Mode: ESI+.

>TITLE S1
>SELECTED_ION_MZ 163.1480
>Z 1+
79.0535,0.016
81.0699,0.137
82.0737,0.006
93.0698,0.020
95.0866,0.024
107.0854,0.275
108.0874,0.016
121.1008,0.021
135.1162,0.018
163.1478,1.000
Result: Ion formula C12H19+; adduct and structure open. Retention 479 s.

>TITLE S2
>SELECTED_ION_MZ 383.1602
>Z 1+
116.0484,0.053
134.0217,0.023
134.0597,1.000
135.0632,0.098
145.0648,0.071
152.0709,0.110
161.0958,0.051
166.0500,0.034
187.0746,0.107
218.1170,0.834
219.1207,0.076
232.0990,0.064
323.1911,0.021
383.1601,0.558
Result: Main product ions: 218.1170 C13H16NO2+, 152.0709 C8H10NO2+, 134.0597 C8H8NO+. C21H23N2O5+; most likely C21H22N2O5 as [M+H]+. No structure assigned. Retention 437 s.

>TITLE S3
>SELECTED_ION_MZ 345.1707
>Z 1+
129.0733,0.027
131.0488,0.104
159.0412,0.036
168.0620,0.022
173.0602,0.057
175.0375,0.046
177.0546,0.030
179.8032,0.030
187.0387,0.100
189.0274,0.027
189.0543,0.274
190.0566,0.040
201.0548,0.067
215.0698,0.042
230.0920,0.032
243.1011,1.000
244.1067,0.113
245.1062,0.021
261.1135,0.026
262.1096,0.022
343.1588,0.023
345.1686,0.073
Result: C20H25O5+; most likely C20H24O5 as [M+H]+. No structure assigned. Retention 431 s.
Chance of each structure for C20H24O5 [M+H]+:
- C=C(C)C(COC(=O)CC(C)C)c1c(OC)ccc2ccc(=O)oc12: 7%
- COc1ccc2ccc(=O)oc2c1CC=C(C)COC(=O)CC(C)C: 5%
- not listed: 88%

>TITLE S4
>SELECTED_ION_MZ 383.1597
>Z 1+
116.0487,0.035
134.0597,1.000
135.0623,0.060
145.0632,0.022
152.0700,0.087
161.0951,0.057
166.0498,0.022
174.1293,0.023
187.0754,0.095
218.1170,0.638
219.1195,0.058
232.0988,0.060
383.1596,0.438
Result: Assigned ions: 218.1170 C13H16NO2+, 134.0597 C8H8NO+. C21H23N2O5+; most likely C21H22N2O5 as [M+H]+. No structure assigned. Retention 436 s.

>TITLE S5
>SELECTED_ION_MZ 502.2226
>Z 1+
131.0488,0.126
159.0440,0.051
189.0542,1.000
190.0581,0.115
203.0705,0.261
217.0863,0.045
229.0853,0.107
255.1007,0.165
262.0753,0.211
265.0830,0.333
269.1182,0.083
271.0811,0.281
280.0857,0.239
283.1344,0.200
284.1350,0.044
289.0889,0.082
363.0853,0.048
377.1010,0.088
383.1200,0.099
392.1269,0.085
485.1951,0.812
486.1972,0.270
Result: C30H32NO6+; most likely C30H28O6 as [M+NH4]+. No structure assigned. Class: Coumarins and derivatives. Retention 469 s.

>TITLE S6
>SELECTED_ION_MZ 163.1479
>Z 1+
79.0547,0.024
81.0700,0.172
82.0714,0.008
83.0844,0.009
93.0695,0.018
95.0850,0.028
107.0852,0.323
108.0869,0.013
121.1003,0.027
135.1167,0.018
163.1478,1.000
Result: Ion formula C12H19+; adduct and structure open. Retention 478 s.

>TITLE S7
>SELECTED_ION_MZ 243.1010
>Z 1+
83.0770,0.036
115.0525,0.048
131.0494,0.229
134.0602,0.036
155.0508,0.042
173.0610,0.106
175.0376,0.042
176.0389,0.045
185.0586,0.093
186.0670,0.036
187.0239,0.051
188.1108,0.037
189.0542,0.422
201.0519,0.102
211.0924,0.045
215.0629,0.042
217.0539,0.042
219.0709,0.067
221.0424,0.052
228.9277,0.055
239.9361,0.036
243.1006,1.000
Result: Ion formula C15H15O3+; adduct and structure open. Class: Coumarins and derivatives. Retention 431 s.
Chance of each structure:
- Auraptenol, C=C(C)C(O)Cc1c(OC)ccc2ccc(=O)oc12 as [M+H-H2O]+: 20%
- 7-methoxy-8-[(1Z,3E)-penta-1,3-dienyl]chromen-2-one, CC=CC=Cc1c(OC)ccc2ccc(=O)oc12 as [M+H]+: 3%
- not listed: 77%

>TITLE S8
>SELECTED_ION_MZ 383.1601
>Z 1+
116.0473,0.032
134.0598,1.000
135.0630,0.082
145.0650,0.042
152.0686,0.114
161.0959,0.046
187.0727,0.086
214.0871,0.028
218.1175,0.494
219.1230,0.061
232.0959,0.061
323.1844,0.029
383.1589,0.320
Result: Fragments: 218.1175 C13H16NO2+, 134.0598 C8H8NO+. C21H23N2O5+; most likely C21H22N2O5 as [M+H]+. No structure assigned. Retention 435 s.

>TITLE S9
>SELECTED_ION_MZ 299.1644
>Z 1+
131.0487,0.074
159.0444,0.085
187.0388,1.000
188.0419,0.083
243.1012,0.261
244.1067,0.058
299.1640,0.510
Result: Peaks explained: 243.1012 C15H15O3+, 187.0388 C11H7O3+, 159.0444 C10H7O2+, 131.0487 C9H7O+. C19H23O3+; most likely C19H22O3 as [M+H]+. No structure assigned. Retention 434 s.

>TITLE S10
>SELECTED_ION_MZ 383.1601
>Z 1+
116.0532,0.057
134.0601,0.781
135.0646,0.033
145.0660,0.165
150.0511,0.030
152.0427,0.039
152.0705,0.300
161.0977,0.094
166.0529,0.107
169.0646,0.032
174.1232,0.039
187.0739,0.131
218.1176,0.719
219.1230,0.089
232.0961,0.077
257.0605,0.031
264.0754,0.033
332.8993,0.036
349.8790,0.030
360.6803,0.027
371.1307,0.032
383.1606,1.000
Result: C21H23N2O5+; most likely C21H22N2O5 as [M+H]+. No structure assigned. Retention 428 s.

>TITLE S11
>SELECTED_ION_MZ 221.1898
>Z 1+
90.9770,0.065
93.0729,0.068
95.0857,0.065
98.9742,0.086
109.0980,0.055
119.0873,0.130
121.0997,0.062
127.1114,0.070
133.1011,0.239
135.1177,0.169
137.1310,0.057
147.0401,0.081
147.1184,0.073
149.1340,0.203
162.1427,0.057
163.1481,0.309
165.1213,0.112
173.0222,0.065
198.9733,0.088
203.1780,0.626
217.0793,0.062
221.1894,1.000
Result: Ion formula C15H25O+; adduct and structure open. Retention 448 s.
Chance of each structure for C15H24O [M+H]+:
- b-Caryophyllene oxide, C=C1CCC2OC2(C)CCC2C1CC2(C)C: 25%
- C=C1CC2C(CCC3(C)OC3C1)CC2(C)C: 5%
- C=C1CCCC2OC2(C)CC2C1CC2(C)C: 4%
- C=C1CCC2OC2(C)CCC2(C)C(C)CC12: 3%
- not listed: 63%

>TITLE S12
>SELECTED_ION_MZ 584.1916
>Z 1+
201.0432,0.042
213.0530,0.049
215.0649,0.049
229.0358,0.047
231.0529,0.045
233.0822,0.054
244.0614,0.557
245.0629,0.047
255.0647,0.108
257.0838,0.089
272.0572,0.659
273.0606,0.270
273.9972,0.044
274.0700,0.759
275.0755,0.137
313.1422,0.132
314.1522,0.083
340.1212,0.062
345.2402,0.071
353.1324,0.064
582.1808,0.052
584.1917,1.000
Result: Fragment formulas: 313.1422 C19H21O4+, 274.0700 C14H12NO5+. Ion formula C33H30NO9+; adduct and structure open. Retention 476 s.

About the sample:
Organism: Citrus sinensis
Mass spectrometer: maXis 4G
Preparation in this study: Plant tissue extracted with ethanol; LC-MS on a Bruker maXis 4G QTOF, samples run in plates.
Run details: material: Roots; strain: Parson Brown; health: Survivor; genotype: rootstock: Sour Orange; hlb disease rating: 1.5
Dataset: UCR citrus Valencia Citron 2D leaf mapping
